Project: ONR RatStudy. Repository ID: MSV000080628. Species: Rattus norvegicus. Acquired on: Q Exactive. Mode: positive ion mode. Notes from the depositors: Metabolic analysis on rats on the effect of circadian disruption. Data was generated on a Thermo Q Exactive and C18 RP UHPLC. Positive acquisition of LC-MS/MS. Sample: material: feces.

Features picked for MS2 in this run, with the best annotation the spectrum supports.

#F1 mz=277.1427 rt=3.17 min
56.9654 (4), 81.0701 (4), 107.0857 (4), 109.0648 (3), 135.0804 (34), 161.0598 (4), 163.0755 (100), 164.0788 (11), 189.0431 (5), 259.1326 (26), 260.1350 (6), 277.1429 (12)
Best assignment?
The ion is C16H21O4+. Confidence 0.99.
Peaks:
- 277.1429 C16H21O4+ precursor
- 259.1326 C16H19O3+ loss of H2O
- 163.0755 C10H11O2+ loss of C6H10O2
- 135.0804 C9H11O+ loss of C7H10O3
- 107.0857 C8H11+ loss of C8H10O4
- 81.0701 C6H9+ loss of C10H12O4

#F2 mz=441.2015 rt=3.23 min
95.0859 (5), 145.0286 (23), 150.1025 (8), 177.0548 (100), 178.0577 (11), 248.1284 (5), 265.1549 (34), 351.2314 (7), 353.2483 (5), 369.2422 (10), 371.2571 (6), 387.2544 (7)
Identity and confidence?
Diferuloyl putrescine, COc1cc(C=CC(=O)NCCCCNC(=O)C=Cc2ccc(O)c(OC)c2)ccc1O; C24H28N2O6, [M+H]+. No standard was run. Confidence 0.91.
Peaks:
- 265.1549 C14H21N2O3+ (piece *NCCCCNC(=O)C=Cc1ccc(O)c(OC)c1)
- 248.1284 C14H18NO3+ (piece *CCCCNC(=O)C=Cc1ccc(O)c(OC)c1)
- 177.0548 C10H9O3+ feruloyl acylium
- 145.0286 C9H5O2+
- 95.0859 C7H11+
Ranked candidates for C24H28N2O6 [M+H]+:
- Diferuloyl putrescine, COc1cc(C=CC(=O)NCCCCNC(=O)C=Cc2ccc(O)c(OC)c2)ccc1O 0.91
- none of these 0.09

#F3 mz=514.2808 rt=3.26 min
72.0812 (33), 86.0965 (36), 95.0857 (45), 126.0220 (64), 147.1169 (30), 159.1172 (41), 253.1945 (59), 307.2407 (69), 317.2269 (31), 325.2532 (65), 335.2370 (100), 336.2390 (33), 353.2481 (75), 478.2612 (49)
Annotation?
Ion C26H44NO7S+, likely [M+H]+ of C26H43NO7S; structure open. Likely class: Steroids and steroid derivatives. Confidence 0.95.
Peaks:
- 478.2612 C26H40NO5S+ loss of 2 H2O
- 353.2481 C24H33O2+ loss of C2H11NO5S
- 335.2370 C24H31O+ loss of C2H13NO6S
- 325.2532 C23H33O+ loss of C3H11NO6S
- 317.2269 C24H29+ loss of C2H15NO7S
- 307.2407 C23H31+
- 253.1945 C19H25+
- 159.1172 C12H15+
- 147.1169 C11H15+
- 126.0220 C2H8NO3S+
- 95.0857 C7H11+
- 86.0965 C5H12N+
- 72.0812 C4H10N+
Ranked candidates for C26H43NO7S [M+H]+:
- CC(=CCC(=O)NCCS(=O)(=O)O)C1CCC2C3C(O)C(O)C4CC(O)CCC4(C)C3CCC12C (in silico) 0.20
- CC(C=CC(=O)NCCS(=O)(=O)O)C1CCC2C3C(O)CC4CC(O)CCC4(C)C3CC(O)C12C (in silico) 0.03
- none of these 0.77

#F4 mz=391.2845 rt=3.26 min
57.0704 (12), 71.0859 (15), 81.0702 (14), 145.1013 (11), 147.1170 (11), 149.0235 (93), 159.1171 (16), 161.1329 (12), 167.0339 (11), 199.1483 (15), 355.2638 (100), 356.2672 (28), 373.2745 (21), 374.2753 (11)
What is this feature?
The ion is C24H39O4+. Likely class: Steroids and steroid derivatives. Confidence 1.00.
Peaks:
- 373.2745 C24H37O3+ loss of H2O
- 355.2638 C24H35O2+ loss of 2 H2O
- 199.1483 C15H19+ loss of C9H20O4
- 167.0339 C8H7O4+
- 161.1329 C12H17+
- 159.1171 C12H15+
- 149.0235 C8H5O3+
- 147.1170 C11H15+
- 145.1013 C11H13+
- 81.0702 C6H9+
- 71.0859 C5H11+
- 57.0704 C4H9+

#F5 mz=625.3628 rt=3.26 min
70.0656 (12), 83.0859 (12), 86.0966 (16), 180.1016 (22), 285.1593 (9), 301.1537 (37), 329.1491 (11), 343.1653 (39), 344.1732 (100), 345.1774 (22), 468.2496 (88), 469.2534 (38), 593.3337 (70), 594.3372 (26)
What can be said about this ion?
Ion C34H49N4O7+, likely [M+H]+ of C34H48N4O7; structure open. Likely class: Tetrapyrroles and derivatives. Confidence 0.97.
Peaks:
- 593.3337 C33H45N4O6+ loss of CH4O
- 468.2496 C26H34N3O5+ loss of C8H15NO2
- 344.1732 C19H24N2O4+•
- 343.1653 C19H23N2O4+
- 329.1491 C18H21N2O4+
- 301.1537 C17H21N2O3+
- 285.1593 C17H21N2O2+
- 180.1016 C10H14NO2+
- 86.0966 C5H12N+
- 83.0859 C6H11+
- 70.0656 C4H8N+

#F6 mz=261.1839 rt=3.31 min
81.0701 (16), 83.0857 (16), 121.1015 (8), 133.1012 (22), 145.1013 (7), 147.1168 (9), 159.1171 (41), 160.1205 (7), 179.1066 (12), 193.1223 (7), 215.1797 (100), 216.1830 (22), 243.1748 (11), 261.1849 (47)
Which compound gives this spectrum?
The ion is C17H25O2+. Confidence 1.00.
Peaks:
- 261.1849 C17H25O2+ precursor
- 243.1748 C17H23O+ loss of H2O
- 215.1797 C16H23+ loss of CH2O2
- 193.1223 C12H17O2+ loss of C5H8
- 179.1066 C11H15O2+ loss of C6H10
- 159.1171 C12H15+ loss of C5H10O2
- 147.1168 C11H15+ loss of C6H10O2
- 145.1013 C11H13+ loss of C6H12O2
- 133.1012 C10H13+ loss of C7H12O2
- 121.1015 C9H13+ loss of C8H12O2
- 83.0857 C6H11+ loss of C11H14O2
- 81.0701 C6H9+ loss of C11H16O2

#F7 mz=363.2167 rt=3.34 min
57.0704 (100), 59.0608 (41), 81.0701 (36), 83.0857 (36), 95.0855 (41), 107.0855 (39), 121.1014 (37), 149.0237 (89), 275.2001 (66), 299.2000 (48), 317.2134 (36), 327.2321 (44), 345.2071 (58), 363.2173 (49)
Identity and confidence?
Ion C21H31O5+, likely [M+H]+ of C21H30O5; structure open. Confidence 0.94.
Peaks:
- 363.2173 C21H31O5+ precursor
- 345.2071 C21H29O4+ loss of H2O
- 317.2134 C20H29O3+ loss of CH2O2
- 299.2000 C20H27O2+ loss of CH2O2 + H2O
- 275.2001 C18H27O2+ loss of C3H4O3
- 149.0237 C8H5O3+
- 121.1014 C9H13+
- 107.0855 C8H11+
- 95.0855 C7H11+
- 83.0857 C6H11+
- 81.0701 C6H9+
- 57.0704 C4H9+

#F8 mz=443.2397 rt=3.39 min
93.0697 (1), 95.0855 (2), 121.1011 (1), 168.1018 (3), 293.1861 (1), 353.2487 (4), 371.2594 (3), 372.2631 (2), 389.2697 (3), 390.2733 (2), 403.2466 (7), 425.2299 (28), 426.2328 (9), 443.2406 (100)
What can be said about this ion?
Ion C24H36NaO6+, likely [M+Na]+ of C24H36O6; structure open. Confidence 0.93.
Peaks:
- 443.2406 C24H36NaO6+ precursor
- 425.2299 C24H34NaO5+ loss of H2O
- 293.1861 C19H26NaO+ loss of C5H10O5
- 121.1011 C9H13+
- 95.0855 C7H11+
- 93.0697 C7H9+

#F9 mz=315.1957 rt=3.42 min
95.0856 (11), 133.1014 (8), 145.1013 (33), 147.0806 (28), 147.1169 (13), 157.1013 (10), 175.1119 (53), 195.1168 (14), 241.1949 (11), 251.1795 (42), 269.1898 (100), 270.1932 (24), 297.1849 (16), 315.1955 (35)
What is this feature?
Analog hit: 7-hydroxy-1,4a-dimethyl-9-oxo-7-propan-2-yl-2,3,4,4b,5,6,10,10a-octahydrophenanthrene-1-carboxylic acid | CC(C)C1(O)C=C2C(=O)CC3C(C)(C(=O)O)CCCC3(C)C2CC1 | [M+H-H2O]+ | delta -2.0157 | -H2. That gives C20H27O3+. The scaffold is a hypothesis.
Peaks:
- 315.1955 C20H27O3+ precursor
- 297.1849 C20H25O2+ loss of H2O
- 269.1898 C19H25O+ loss of CH2O2
- 251.1795 C19H23+ loss of CH2O2 + H2O
- 241.1949 C18H25+ loss of C2H2O3
- 195.1168 C15H15+ loss of C5H12O3
- 175.1119 C12H15O+ loss of C8H12O2
- 157.1013 C12H13+ loss of C8H14O3
- 147.1169 C11H15+ loss of C9H12O3
- 147.0806 C10H11O+ loss of C10H16O2
- 145.1013 C11H13+ loss of C9H14O3
- 133.1014 C10H13+ loss of C10H14O3
- 95.0856 C7H11+

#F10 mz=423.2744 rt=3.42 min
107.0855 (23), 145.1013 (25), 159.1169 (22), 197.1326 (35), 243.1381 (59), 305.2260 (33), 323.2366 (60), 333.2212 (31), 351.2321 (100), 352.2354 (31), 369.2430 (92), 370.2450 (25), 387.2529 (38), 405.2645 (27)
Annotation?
Ion C24H39O6+, likely [M+H]+ of C24H38O6; structure open. Likely class: Steroids and steroid derivatives. Confidence 0.98.
Peaks:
- 405.2645 C24H37O5+ loss of H2O
- 387.2529 C24H35O4+ loss of 2 H2O
- 369.2430 C24H33O3+ loss of 3 H2O
- 351.2321 C24H31O2+ loss of H8O4
- 333.2212 C24H29O+ loss of H10O5
- 323.2366 C23H31O+ loss of CH8O5
- 305.2260 C23H29+ loss of CH10O6
- 197.1326 C15H17+
- 159.1169 C12H15+
- 145.1013 C11H13+
- 107.0855 C8H11+
Ranked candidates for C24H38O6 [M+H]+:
- CC(CCC(=O)O)C1CCC2C3C(=O)C(O)C4CC(O)CCC4(C)C3CC(O)C12C 0.09
- CC(CCC(=O)O)C1CCC2C3C(O)CC4CC(O)CCC4(C)C3C(=O)C(O)C12C 0.08
- none of these 0.83

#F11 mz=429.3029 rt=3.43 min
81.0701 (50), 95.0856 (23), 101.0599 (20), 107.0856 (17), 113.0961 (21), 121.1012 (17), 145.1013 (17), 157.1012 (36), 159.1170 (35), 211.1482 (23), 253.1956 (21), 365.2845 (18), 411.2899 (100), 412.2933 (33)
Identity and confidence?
The ion is C27H41O4+. Likely class: Steroids and steroid derivatives. Confidence 1.00.
Peaks:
- 411.2899 C27H39O3+ loss of H2O
- 365.2845 C26H37O+ loss of CH2O2 + H2O
- 253.1956 C19H25+ loss of C8H16O4
- 211.1482 C16H19+
- 159.1170 C12H15+
- 157.1012 C12H13+
- 145.1013 C11H13+
- 121.1012 C9H13+
- 113.0961 C7H13O+
- 107.0856 C8H11+
- 101.0599 C5H9O2+
- 95.0856 C7H11+
- 81.0701 C6H9+

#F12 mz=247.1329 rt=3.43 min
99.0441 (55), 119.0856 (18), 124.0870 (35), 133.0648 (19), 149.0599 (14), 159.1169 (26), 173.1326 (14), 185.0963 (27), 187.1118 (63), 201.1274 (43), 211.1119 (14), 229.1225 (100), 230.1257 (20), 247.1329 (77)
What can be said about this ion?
The ion is C15H19O3+. Confidence 1.00.
Peaks:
- 247.1329 C15H19O3+ precursor
- 229.1225 C15H17O2+ loss of H2O
- 211.1119 C15H15O+ loss of 2 H2O
- 201.1274 C14H17O+ loss of CH2O2
- 187.1118 C13H15O+ loss of C2H4O2
- 185.0963 C13H13O+ loss of C2H6O2
- 173.1326 C13H17+ loss of C2H2O3
- 159.1169 C12H15+ loss of C3H4O3
- 149.0599 C9H9O2+ loss of C6H10O
- 133.0648 C9H9O+ loss of C6H10O2
- 119.0856 C9H11+ loss of C6H8O3
- 99.0441 C5H7O2+ loss of C10H12O

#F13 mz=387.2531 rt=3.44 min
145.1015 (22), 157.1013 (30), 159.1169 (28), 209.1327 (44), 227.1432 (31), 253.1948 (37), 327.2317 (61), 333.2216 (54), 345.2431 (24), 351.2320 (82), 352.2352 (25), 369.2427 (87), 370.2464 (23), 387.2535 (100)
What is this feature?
The ion is C24H35O4+. Confidence 0.99.
Peaks:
- 387.2535 C24H35O4+ precursor
- 369.2427 C24H33O3+ loss of H2O
- 351.2320 C24H31O2+ loss of 2 H2O
- 345.2431 C22H33O3+ loss of C2H2O
- 333.2216 C24H29O+ loss of 3 H2O
- 327.2317 C22H31O2+ loss of C2H4O2
- 253.1948 C19H25+ loss of C5H10O4
- 227.1432 C16H19O+ loss of C8H16O3
- 209.1327 C16H17+ loss of C8H18O4
- 159.1169 C12H15+
- 157.1013 C12H13+
- 145.1015 C11H13+

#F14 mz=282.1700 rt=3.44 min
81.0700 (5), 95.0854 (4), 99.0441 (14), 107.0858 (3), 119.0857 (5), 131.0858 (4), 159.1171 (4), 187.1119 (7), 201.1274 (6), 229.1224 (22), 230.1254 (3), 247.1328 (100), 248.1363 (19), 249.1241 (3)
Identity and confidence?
Ion C15H24NO4+, likely [M+NH4]+ of C15H20O4; structure open. Confidence 0.89.
Peaks:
- 247.1328 C15H19O3+ loss of H2O + NH3
- 229.1224 C15H17O2+ loss of 2 H2O + NH3
- 201.1274 C14H17O+ loss of CH7NO3
- 187.1119 C13H15O+ loss of C2H9NO3
- 159.1171 C12H15+ loss of C3H9NO4
- 131.0858 C10H11+ loss of C5H13NO4
- 119.0857 C9H11+ loss of C6H13NO4
- 99.0441 C5H7O2+ loss of C10H17NO2
- 95.0854 C7H11+ loss of C8H13NO4
- 81.0700 C6H9+

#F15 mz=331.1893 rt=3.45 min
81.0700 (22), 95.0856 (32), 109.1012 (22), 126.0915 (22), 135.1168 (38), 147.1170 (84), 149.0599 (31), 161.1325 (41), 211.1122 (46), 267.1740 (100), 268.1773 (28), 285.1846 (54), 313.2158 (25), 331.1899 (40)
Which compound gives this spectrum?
Ion C20H27O4+, likely [M+H]+ of C20H26O4; structure open. Confidence 0.81.
Peaks:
- 331.1899 C20H27O4+ precursor
- 285.1846 C19H25O2+ loss of CH2O2
- 267.1740 C19H23O+ loss of CH2O2 + H2O
- 211.1122 C15H15O+ loss of C5H12O3
- 161.1325 C12H17+ loss of C8H10O4
- 149.0599 C9H9O2+ loss of C11H18O2
- 147.1170 C11H15+ loss of C9H12O4
- 135.1168 C10H15+ loss of C10H12O4
- 109.1012 C8H13+
- 95.0856 C7H11+
- 81.0700 C6H9+
Ranked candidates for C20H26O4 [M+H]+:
- 15-Hydroxy-7-oxodehydroabietic acid, CC(C)(O)c1ccc2c(c1)C(=O)CC1C(C)(C(=O)O)CCCC21C 0.34
- C=C1C(=O)C23CCC4C(C)(C(=O)O)CCCC4(C)C2=CCC1(O)C3 0.09
- C=C(CO)c1ccc2c(c1)C(O)CC1C(C)(C(=O)O)CCCC21C 0.07
- C=C1C(=O)C23CC1CC=C2C1(C)CCCC(C)(C(=O)O)C1C(O)C3 0.04
- none of these 0.46

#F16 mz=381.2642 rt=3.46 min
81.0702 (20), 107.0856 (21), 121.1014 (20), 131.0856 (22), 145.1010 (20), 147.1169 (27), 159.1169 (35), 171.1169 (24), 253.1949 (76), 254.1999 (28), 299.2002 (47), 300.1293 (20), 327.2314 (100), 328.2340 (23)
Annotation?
Ion C22H37O5+, likely [M+H]+ of C22H36O5; structure open. Likely class: Steroids and steroid derivatives. Confidence 0.92.
Peaks:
- 327.2314 C22H31O2+ loss of 3 H2O
- 299.2002 C20H27O2+ loss of C2H10O3
- 253.1949 C19H25+ loss of C3H12O5
- 171.1169 C13H15+
- 159.1169 C12H15+
- 147.1169 C11H15+
- 145.1010 C11H13+
- 131.0856 C10H11+
- 121.1014 C9H13+
- 107.0856 C8H11+
- 81.0702 C6H9+
Ranked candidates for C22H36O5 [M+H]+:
- Dinorhyocholic acid, CC(C(=O)O)C1CCC2C3C(O)C(O)C4CC(O)CCC4(C)C3CCC12C 0.29
- Dinoravicholic acid, CC(C(=O)O)C1C(O)CC2C3C(O)CC4CC(O)CCC4(C)C3CCC21C 0.07
- none of these 0.64

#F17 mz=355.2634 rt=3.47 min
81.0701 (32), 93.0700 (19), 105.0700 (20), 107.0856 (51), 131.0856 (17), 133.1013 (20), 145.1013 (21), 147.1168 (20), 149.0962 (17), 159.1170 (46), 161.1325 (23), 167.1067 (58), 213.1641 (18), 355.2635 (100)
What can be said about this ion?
The ion is C24H35O2+. Likely class: Steroids and steroid derivatives. Confidence 1.00.
Peaks:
- 355.2635 C24H35O2+ precursor
- 213.1641 C16H21+ loss of C8H14O2
- 167.1067 C10H15O2+ loss of C14H20
- 161.1325 C12H17+ loss of C12H18O2
- 159.1170 C12H15+ loss of C12H20O2
- 149.0962 C10H13O+
- 147.1168 C11H15+
- 145.1013 C11H13+
- 133.1013 C10H13+
- 131.0856 C10H11+
- 107.0856 C8H11+
- 105.0700 C8H9+
- 93.0700 C7H9+
- 81.0701 C6H9+

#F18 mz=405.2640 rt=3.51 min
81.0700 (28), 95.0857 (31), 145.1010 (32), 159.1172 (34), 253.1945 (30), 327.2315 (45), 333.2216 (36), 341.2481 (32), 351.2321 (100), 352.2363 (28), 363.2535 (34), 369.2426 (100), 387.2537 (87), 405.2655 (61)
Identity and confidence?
The ion is C24H37O5+. Likely class: Steroids and steroid derivatives. Confidence 0.99.
Peaks:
- 405.2655 C24H37O5+ precursor
- 387.2537 C24H35O4+ loss of H2O
- 369.2426 C24H33O3+ loss of 2 H2O
- 363.2535 C22H35O4+ loss of C2H2O
- 351.2321 C24H31O2+ loss of 3 H2O
- 341.2481 C23H33O2+ loss of CH2O2 + H2O
- 333.2216 C24H29O+ loss of H8O4
- 327.2315 C22H31O2+ loss of C2H6O3
- 253.1945 C19H25+ loss of C5H12O5
- 159.1172 C12H15+
- 145.1010 C11H13+
- 95.0857 C7H11+
- 81.0700 C6H9+

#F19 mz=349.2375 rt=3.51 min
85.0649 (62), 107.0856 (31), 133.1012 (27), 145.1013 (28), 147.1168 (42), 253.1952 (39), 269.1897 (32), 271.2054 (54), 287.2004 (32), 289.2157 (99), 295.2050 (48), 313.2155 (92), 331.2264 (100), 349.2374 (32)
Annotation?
Ion C21H33O4+, likely [M+H]+ of C21H32O4; structure open. Likely class: Steroids and steroid derivatives. Confidence 0.94.
Peaks:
- 349.2374 C21H33O4+ precursor
- 331.2264 C21H31O3+ loss of H2O
- 313.2155 C21H29O2+ loss of 2 H2O
- 295.2050 C21H27O+ loss of 3 H2O
- 289.2157 C19H29O2+ loss of C2H4O2
- 287.2004 C19H27O2+ loss of C2H6O2
- 271.2054 C19H27O+ loss of C2H6O3
- 269.1897 C19H25O+ loss of C2H8O3
- 253.1952 C19H25+ loss of C2H8O4
- 147.1168 C11H15+
- 145.1013 C11H13+
- 133.1012 C10H13+
- 107.0856 C8H11+
- 85.0649 C5H9O+
Ranked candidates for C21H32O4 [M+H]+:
- CC(=O)C1(O)CCC2C3CCC4CC(O)CCC4(C)C3C(=O)CC21C 0.35
- CC(=O)C1CCC2C3CCC4CC(O)C(O)CC4(C)C3C(=O)CC12C 0.09
- Alfadolone, CC12CC(=O)C3C(CCC4CC(O)CCC43C)C1CCC2C(=O)CO 0.08
- CC(=O)C1CCC2C3CCC4CC(=O)C(O)(O)CC4(C)C3CCC12C 0.04
- CC(=O)C1CCC2C3CCC4CC5(O)CCC4(C)C3(O5)C(O)CC12C 0.03
- none of these 0.41

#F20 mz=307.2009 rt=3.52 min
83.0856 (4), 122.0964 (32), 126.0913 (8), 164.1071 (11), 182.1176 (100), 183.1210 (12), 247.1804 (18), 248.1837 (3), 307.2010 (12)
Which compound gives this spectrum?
Tentative composition C17H27N2O3+. Confidence 0.51.
Peaks:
- 307.2010 C17H27N2O3+ precursor
- 247.1804 C15H23N2O+ loss of C2H4O2
- 182.1176 C10H16NO2+ loss of C7H11NO
- 164.1071 C10H14NO+ loss of C7H13NO2
- 126.0913 C7H12NO+ loss of C10H15NO2
- 122.0964 C8H12N+ loss of C9H15NO3
- 83.0856 C6H11+

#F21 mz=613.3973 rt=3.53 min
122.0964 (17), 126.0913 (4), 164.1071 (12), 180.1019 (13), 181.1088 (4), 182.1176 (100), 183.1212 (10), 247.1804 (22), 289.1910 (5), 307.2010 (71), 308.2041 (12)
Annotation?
No confident match or formula.

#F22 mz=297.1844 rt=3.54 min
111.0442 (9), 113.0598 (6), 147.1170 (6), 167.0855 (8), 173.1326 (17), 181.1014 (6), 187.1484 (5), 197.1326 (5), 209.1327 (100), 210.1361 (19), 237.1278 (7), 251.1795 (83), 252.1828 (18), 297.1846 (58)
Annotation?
Ion C20H25O2+, likely [M+H]+ of C20H24O2; structure open. Confidence 0.95.
Peaks:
- 297.1846 C20H25O2+ precursor
- 251.1795 C19H23+ loss of CH2O2
- 237.1278 C17H17O+ loss of C3H8O
- 209.1327 C16H17+ loss of C4H8O2
- 197.1326 C15H17+ loss of C5H8O2
- 187.1484 C14H19+ loss of C6H6O2
- 181.1014 C14H13+ loss of C6H12O2
- 173.1326 C13H17+ loss of C7H8O2
- 167.0855 C13H11+ loss of C7H14O2
- 147.1170 C11H15+ loss of C9H10O2
- 113.0598 C6H9O2+ loss of C14H16
- 111.0442 C6H7O2+ loss of C14H18
Ranked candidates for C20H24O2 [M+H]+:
- CC(C)c1ccc2c(c1)CCC1C3=C(CCC21C)C(=O)OC3 0.44
- none of these 0.56

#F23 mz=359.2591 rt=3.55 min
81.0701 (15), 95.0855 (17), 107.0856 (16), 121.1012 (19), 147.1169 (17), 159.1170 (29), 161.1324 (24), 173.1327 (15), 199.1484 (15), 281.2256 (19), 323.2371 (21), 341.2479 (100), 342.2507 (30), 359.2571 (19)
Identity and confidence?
The ion is C23H35O3+. Likely class: Steroids and steroid derivatives. Confidence 0.99.
Peaks:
- 359.2571 C23H35O3+ precursor
- 341.2479 C23H33O2+ loss of H2O
- 323.2371 C23H31O+ loss of 2 H2O
- 281.2256 C21H29+ loss of C2H6O3
- 199.1484 C15H19+ loss of C8H16O3
- 173.1327 C13H17+ loss of C10H18O3
- 161.1324 C12H17+ loss of C11H18O3
- 159.1170 C12H15+
- 147.1169 C11H15+
- 121.1012 C9H13+
- 107.0856 C8H11+
- 95.0855 C7H11+
- 81.0701 C6H9+
Ranked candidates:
- CC12CCC(O)CC1=CCC1C2CCC2(C)C(C3COC(=O)C3)CCC12 as [M+H]+ 0.18
- CC12CCC(O)CC1=CCC1C2CCC2(C)C(C3CCC(=O)O3)CCC12 as [M+H]+ 0.07
- CC(CC(=O)O)C1CCC2C3CC(O)C4CC(=O)CCC4(C)C3CCC12C as [M+H-H2O]+ 0.04
- none of these 0.71

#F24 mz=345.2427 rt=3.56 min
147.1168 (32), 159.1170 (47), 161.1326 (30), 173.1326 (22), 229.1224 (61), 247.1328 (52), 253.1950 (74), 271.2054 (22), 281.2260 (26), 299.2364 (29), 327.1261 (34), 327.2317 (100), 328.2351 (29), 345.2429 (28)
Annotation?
The ion is C22H33O3+. Possibly formed in the source. Confidence 0.99.
Peaks:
- 345.2429 C22H33O3+ precursor
- 327.2317 C22H31O2+ loss of H2O
- 299.2364 C21H31O+ loss of CH2O2
- 281.2260 C21H29+ loss of CH2O2 + H2O
- 271.2054 C19H27O+ loss of C3H6O2
- 253.1950 C19H25+ loss of C3H8O3
- 247.1328 C15H19O3+ loss of C7H14
- 229.1224 C15H17O2+ loss of C7H16O
- 173.1326 C13H17+ loss of C9H16O3
- 161.1326 C12H17+ loss of C10H16O3
- 159.1170 C12H15+ loss of C10H18O3
- 147.1168 C11H15+ loss of C11H18O3

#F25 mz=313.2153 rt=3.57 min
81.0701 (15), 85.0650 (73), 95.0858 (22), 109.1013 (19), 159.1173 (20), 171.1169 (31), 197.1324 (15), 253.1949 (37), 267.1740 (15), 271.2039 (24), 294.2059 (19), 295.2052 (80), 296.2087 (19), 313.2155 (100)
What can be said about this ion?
The ion is C21H29O2+. Confidence 1.00. Possibly an in-source product of F19.
Peaks:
- 313.2155 C21H29O2+ precursor
- 295.2052 C21H27O+ loss of H2O
- 271.2039 C19H27O+ loss of C2H2O
- 267.1740 C19H23O+ loss of C2H6O
- 253.1949 C19H25+ loss of C2H4O2
- 197.1324 C15H17+ loss of C6H12O2
- 171.1169 C13H15+ loss of C8H14O2
- 159.1173 C12H15+ loss of C9H14O2
- 109.1013 C8H13+
- 95.0858 C7H11+
- 85.0650 C5H9O+
- 81.0701 C6H9+

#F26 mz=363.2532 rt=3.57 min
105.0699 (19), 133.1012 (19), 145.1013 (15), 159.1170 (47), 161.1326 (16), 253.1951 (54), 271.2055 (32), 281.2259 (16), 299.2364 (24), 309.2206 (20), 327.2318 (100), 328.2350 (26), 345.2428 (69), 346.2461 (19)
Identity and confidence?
Ion C22H35O4+, likely [M+H]+ of C22H34O4; structure open. Likely class: Steroids and steroid derivatives. Confidence 0.84.
Peaks:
- 345.2428 C22H33O3+ loss of H2O
- 327.2318 C22H31O2+ loss of 2 H2O
- 309.2206 C22H29O+ loss of 3 H2O
- 299.2364 C21H31O+ loss of CH2O2 + H2O
- 281.2259 C21H29+ loss of CH6O4
- 271.2055 C19H27O+ loss of C3H8O3
- 253.1951 C19H25+ loss of C3H10O4
- 161.1326 C12H17+
- 159.1170 C12H15+
- 145.1013 C11H13+
- 133.1012 C10H13+
- 105.0699 C8H9+
Ranked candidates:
- Dinorhyocholic acid, CC(C(=O)O)C1CCC2C3C(O)C(O)C4CC(O)CCC4(C)C3CCC12C as [M+H-H2O]+ 0.12
- CC1C(=O)OC2CC3C4CCC5CC(O)C(O)CC5(C)C4CCC3(C)C21 as [M+H]+ 0.09
- CC(C(=O)O)C1CCC2C3CCC4CC(O)CCC4(C)C3C(=O)CC12C as [M+H]+ 0.08
- Dinoravicholic acid, CC(C(=O)O)C1C(O)CC2C3C(O)CC4CC(O)CCC4(C)C3CCC21C as [M+H-H2O]+ 0.07
- none of these 0.64

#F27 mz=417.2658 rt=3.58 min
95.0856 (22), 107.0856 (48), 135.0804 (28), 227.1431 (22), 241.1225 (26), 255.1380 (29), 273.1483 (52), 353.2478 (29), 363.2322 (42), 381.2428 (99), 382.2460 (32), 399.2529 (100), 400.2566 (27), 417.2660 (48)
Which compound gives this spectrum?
The ion is C25H37O5+. Likely class: Prenol lipids. Confidence 1.00.
Peaks:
- 417.2660 C25H37O5+ precursor
- 399.2529 C25H35O4+ loss of H2O
- 381.2428 C25H33O3+ loss of 2 H2O
- 363.2322 C25H31O2+ loss of 3 H2O
- 353.2478 C24H33O2+ loss of CH2O2 + H2O
- 273.1483 C17H21O3+ loss of C8H16O2
- 255.1380 C17H19O2+ loss of C8H18O3
- 241.1225 C16H17O2+ loss of C9H20O3
- 227.1431 C16H19O+ loss of C9H18O4
- 135.0804 C9H11O+
- 107.0856 C8H11+
- 95.0856 C7H11+

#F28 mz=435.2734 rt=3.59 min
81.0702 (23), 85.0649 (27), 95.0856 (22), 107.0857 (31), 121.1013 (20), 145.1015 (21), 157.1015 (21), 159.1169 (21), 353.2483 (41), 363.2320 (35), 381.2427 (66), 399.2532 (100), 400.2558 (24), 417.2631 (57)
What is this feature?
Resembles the [M+H]+ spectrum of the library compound (CC(CCC(=O)O)C1CCC2C3C(=O)C(O)C4CC(O)CCC4(C)C3CCC12C, m/z 407.2792); the precursor differs by +CO. Likely C25H38O6, observed as [M+H]+. The link is tentative.
Peaks:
- 417.2631 C25H37O5+ loss of H2O
- 399.2532 C25H35O4+ loss of 2 H2O
- 381.2427 C25H33O3+ loss of 3 H2O
- 363.2320 C25H31O2+ loss of H8O4
- 353.2483 C24H33O2+ loss of CH6O4
- 159.1169 C12H15+
- 157.1015 C12H13+
- 145.1015 C11H13+
- 121.1013 C9H13+
- 107.0857 C8H11+
- 95.0856 C7H11+
- 81.0702 C6H9+

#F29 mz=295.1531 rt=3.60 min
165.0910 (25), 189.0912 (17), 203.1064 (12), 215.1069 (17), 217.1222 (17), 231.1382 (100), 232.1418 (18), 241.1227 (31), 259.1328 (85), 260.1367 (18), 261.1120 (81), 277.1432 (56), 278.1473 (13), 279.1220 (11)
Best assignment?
Ion C16H23O5+, likely [M+H]+ of C16H22O5; structure open. Confidence 0.77.
Peaks:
- 279.1220 C15H19O5+ loss of CH4
- 277.1432 C16H21O4+ loss of H2O
- 261.1120 C15H17O4+ loss of CH6O
- 259.1328 C16H19O3+ loss of 2 H2O
- 241.1227 C16H17O2+ loss of 3 H2O
- 231.1382 C15H19O2+ loss of CH2O2 + H2O
- 217.1222 C14H17O2+ loss of C2H6O3
- 215.1069 C14H15O2+ loss of C2H8O3
- 203.1064 C13H15O2+ loss of C3H8O3
- 189.0912 C12H13O2+ loss of C4H10O3
- 165.0910 C10H13O2+ loss of C6H10O3
Ranked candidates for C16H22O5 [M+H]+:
- Tocopheronic acid, CC1=C(C)C(=O)C(CCC(C)(O)CCC(=O)O)=C(C)C1=O 0.48
- none of these 0.52

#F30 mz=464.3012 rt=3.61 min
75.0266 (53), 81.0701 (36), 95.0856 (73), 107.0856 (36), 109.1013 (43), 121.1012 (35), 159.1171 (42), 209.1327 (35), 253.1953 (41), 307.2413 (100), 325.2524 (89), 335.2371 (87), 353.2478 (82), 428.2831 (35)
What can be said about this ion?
The ion is C26H42NO6+. Likely class: Steroids and steroid derivatives. Confidence 1.00.
Peaks:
- 353.2478 C24H33O2+ loss of C2H9NO4
- 335.2371 C24H31O+ loss of C2H11NO5
- 325.2524 C23H33O+ loss of C3H9NO5
- 307.2413 C23H31+ loss of C3H11NO6
- 253.1953 C19H25+
- 209.1327 C16H17+
- 159.1171 C12H15+
- 121.1012 C9H13+
- 109.1013 C8H13+
- 107.0856 C8H11+
- 95.0856 C7H11+
- 81.0701 C6H9+
